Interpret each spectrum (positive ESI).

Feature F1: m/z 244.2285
strong (>30%): 202.2174 [C12H28NO+] 244.2279 [C14H30NO2+ precursor]
medium (5-30%): 81.0699 [C6H9+] 85.0652 [C5H9O+] 87.0445 [C4H7O2+] 184.2057 [C12H26N+] 203.2250 226.2138
weak (<5%): 85.0997 122.1084 123.1181 [C9H15+] 197.1899 199.1022
Result: Likely formula C14H29NO2 ([M+H]+, ion C14H30NO2+). Likely class: Carboxylic acids and derivatives. RT = 3.8 min.
Chance of each structure for C14H29NO2 [M+H]+: CCCCCCCCCCN(CCO)C(C)=O (in silico) 0.21 | other 0.79

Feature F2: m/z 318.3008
strong (>30%): 318.3022 [C18H40NO3+ precursor]
medium (5-30%): 256.2641 [C16H34NO+]
weak (<5%): 81.0350 81.0711 [C6H9+] 87.1012 88.0761 [C4H10NO+] 89.0798 91.0538 [C7H7+] 93.0684 95.0862 [C7H11+] 101.0298 102.0928 105.0688 109.1037 111.1199 113.0607 [C6H9O2+] 119.0867 [C9H11+] 121.1025 [C9H13+] 123.1175 [C9H15+] 132.1046 137.1320 [C10H17+] 181.1581 185.0621 199.1503 257.2302 257.2662 300.2833 301.2453
Result: The ion is C18H40NO3+. RT = 3.9 min

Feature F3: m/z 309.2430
strong (>30%): 79.0539 [C6H7+] 81.0696 [C6H9+] 93.0715 95.0854 [C7H11+] 109.1005 [C8H13+] 121.1008 [C9H13+] 135.1170 [C10H15+]
medium (5-30%): 80.0601 82.0731 83.0841 85.0656 [C5H9O+] 89.0638 91.0522 97.0650 [C6H9O+] 98.9839 105.0700 [C8H9+] 107.0856 [C8H11+] 108.0928 113.0981 119.0838 147.1138 161.1409 197.1560 249.2240 286.1051 293.2090 307.2368 309.2436
Result: The ion is C19H33O3+. RT = 4.2 min.
Chance of each structure for C19H34O4 [M+H-H2O]+: Avocadyne Acetate, C#CCCCCCCCCCCCC(O)CC(O)COC(C)=O 0.11 | other 0.89

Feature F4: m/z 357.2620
strong (>30%): 177.1651 [C13H21+] 357.2620 [C18H38NaO5+ precursor]
medium (5-30%): 79.0538 [C6H7+] 93.0694 [C7H9+] 95.0852 [C7H11+] 107.0852 [C8H11+] 121.1025 [C9H13+]
weak (<5%): 83.0853 [C6H11+] 91.0564 95.0471 [C4H8NaO+] 97.0987 99.0819 105.0697 [C8H9+] 109.1029 114.0993 122.1030 123.1179 [C9H15+] 131.0836 133.1001 149.1340 178.1683 197.1313 281.2265 297.2098 315.7272 323.2155 337.2951 355.2383
Result: Likely formula C18H38O5 ([M+Na]+, ion C18H38NaO5+). Likely class: Organooxygen compounds. Another ion of the same compound would help confirm this. RT = 4.2 min

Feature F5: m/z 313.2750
strong (>30%): 81.0702 [C6H9+] 87.0440 [C4H7O2+] 95.0863 [C7H11+] 109.1025 121.1017 [C9H13+] 259.2429 [C19H31+] 277.2536 [C19H33O+] 295.2647 [C19H35O2+]
medium (5-30%): 83.0857 [C6H11+] 91.0537 [C7H7+] 93.0695 [C7H9+] 105.0695 [C8H9+] 107.0867 [C8H11+] 111.0787 119.0850 [C9H11+] 123.1177 [C9H15+] 133.1026 135.1171 [C10H15+] 137.1376 147.1209 161.1353 162.1393 175.1487 177.1615 219.2121 [C16H27+] 220.2113 237.2242 296.2657
Result: Likely formula C19H36O3 ([M+H]+, ion C19H37O3+). RT = 4.8 min

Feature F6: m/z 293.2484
strong (>30%): 95.0856 [C7H11+] 113.0599 [C6H9O2+] 293.2483 [C19H33O2+ precursor]
medium (5-30%): 79.0566 81.0338 [C5H5O+] 81.0693 [C6H9+] 83.0858 [C6H11+] 87.0430 95.0481 97.1014 [C7H13+] 99.0815 [C6H11O+] 105.0707 [C8H9+] 109.1022 [C8H13+] 114.0636 121.1003 123.1121 145.1003 147.1157 149.1326 [C11H17+] 169.0330 170.1036 182.1679 192.9827 228.2053 273.2587 275.2412 276.2315 291.2693
Result: The ion is C19H33O2+. RT = 4.9 min

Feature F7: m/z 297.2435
strong (>30%): 81.0693 [C6H9+] 139.1118 [C9H15O+] 279.2321 [C18H31O2+]
medium (5-30%): 79.0538 [C6H7+] 83.0857 [C6H11+] 93.0699 [C7H9+] 95.0856 [C7H11+] 99.0804 [C6H11O+] 107.0865 [C8H11+] 109.1024 [C8H13+] 111.1147 121.1030 123.0847 123.1176 [C9H15+] 147.1163 [C11H15+] 153.1308 161.1284 163.1494 [C12H19+] 167.1420 169.1243 173.1340 177.1404 179.1440 [C12H19O+] 209.1504 233.2327 251.2360 261.2254 280.2401
Result: The ion is C18H33O3+. RT = 4.9 min

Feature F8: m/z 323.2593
strong (>30%): 79.0540 [C6H7+] 81.0698 [C6H9+] 93.0686 95.0861 [C7H11+] 99.0444 [C5H7O2+] 107.0851 [C8H11+] 109.1016 [C8H13+] 111.1175 [C8H15+] 121.1012 [C9H13+] 123.1182 133.1036 135.1170 [C10H15+] 149.1323 [C11H17+] 175.1474 191.1801 [C14H23+] 235.1708 [C15H23O2+] 249.1879 305.2470 [C20H33O2+] 323.2596 [C20H35O3+ precursor]
medium (5-30%): 83.0879 110.1078 137.1313 145.1006 [C11H13+] 147.1181 [C11H15+] 163.1427 181.1239 193.1981 195.1383 [C12H19O2+]
Result: The ion is C20H35O3+. RT = 5.0 min

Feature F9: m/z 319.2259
strong (>30%): 319.2248 [C18H32NaO3+ precursor]
medium (5-30%): 83.0485 [C5H7O+] 93.0702 [C7H9+] 95.0856 [C7H11+] 109.1016 [C8H13+] 113.0602 [C6H9O2+] 121.1011 [C9H13+] 135.1171 [C10H15+] 303.2705
weak (<5%): 79.0545 [C6H7+] 81.0706 [C6H9+] 87.0443 [C4H7O2+] 91.0537 [C7H7+] 95.0487 [C6H7O+] 105.0455 119.0888 133.1029 145.1048 147.1192 149.1293 163.1491 [C12H19+] 245.2233 247.2404 256.2663 285.2584 286.2597 300.2880 301.2566
Result: The ion is C18H32NaO3+. Another ion of the same compound would help confirm this. RT = 5.0 min

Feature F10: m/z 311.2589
strong (>30%): 81.0695 [C6H9+] 95.0856 [C7H11+] 109.1013 [C8H13+] 123.1177 [C9H15+]
medium (5-30%): 79.0543 [C6H7+] 82.0737 83.0859 [C6H11+] 93.0693 [C7H9+] 96.0881 97.1007 [C7H13+] 107.0860 [C8H11+] 110.1039 111.1169 [C8H15+] 121.1020 [C9H13+] 135.1162 [C10H15+] 137.1307 149.1346 163.1497 233.2269 [C17H29+] 251.2370 [C17H31O+] 292.2629
weak (<5%): 97.0671 122.1019 151.1469 165.1635 177.1638 234.2307 293.2490
Result: The ion is C19H35O3+. Likely class: Fatty Acyls. RT = 5.1 min

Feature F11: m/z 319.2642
strong (>30%): 113.0599 [C6H9O2+]
medium (5-30%): 79.0539 [C6H7+] 81.0697 [C6H9+] 87.0439 [C4H7O2+] 91.0547 [C7H7+] 93.0702 [C7H9+] 95.0491 [C6H7O+] 95.0855 [C7H11+] 107.0855 [C8H11+] 109.1013 [C8H13+] 121.1018 [C9H13+] 133.1016 [C10H13+] 135.1174 [C10H15+] 139.0760 [C8H11O2+] 145.1022 [C11H13+] 147.1168 [C11H15+] 223.1700 [C14H23O2+] 245.2281 301.2538 [C21H33O+] 319.2636 [C21H35O2+ precursor]
weak (<5%): 105.0701 [C8H9+] 114.0639 119.0856 [C9H11+] 123.1175 [C9H15+] 131.0860 [C10H11+] 163.1491 [C12H19+] 175.1487 [C13H19+] 183.1394 [C11H19O2+]
Result: The ion is C21H35O2+. RT = 5.1 min

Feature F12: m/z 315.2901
strong (>30%): 81.0692 [C6H9+] 83.0854 [C6H11+] 95.0856 [C7H11+] 97.1012 [C7H13+] 109.1018 [C8H13+] 121.1013 [C9H13+] 123.1172 [C9H15+] 135.1171 [C10H15+] 261.2583 [C19H33+]
medium (5-30%): 79.0543 [C6H7+] 87.0432 93.0701 [C7H9+] 96.0887 97.0657 [C6H9O+] 101.0598 [C5H9O2+] 107.0859 [C8H11+] 110.1055 111.0821 111.1180 [C8H15+] 122.1044 137.1323 [C10H17+] 149.1335 [C11H17+] 151.1468 165.1647 [C12H21+] 191.1819 262.2592 279.2685 [C19H35O+] 297.2840
Result: Likely formula C19H38O3 ([M+H]+, ion C19H39O3+). RT = 5.1 min

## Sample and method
Organism: Homo sapiens
Instrument: maXis
Extract: 90% ethanol-water
Material: feces (swab extract)
Data set: AMG Veg 500 09222016
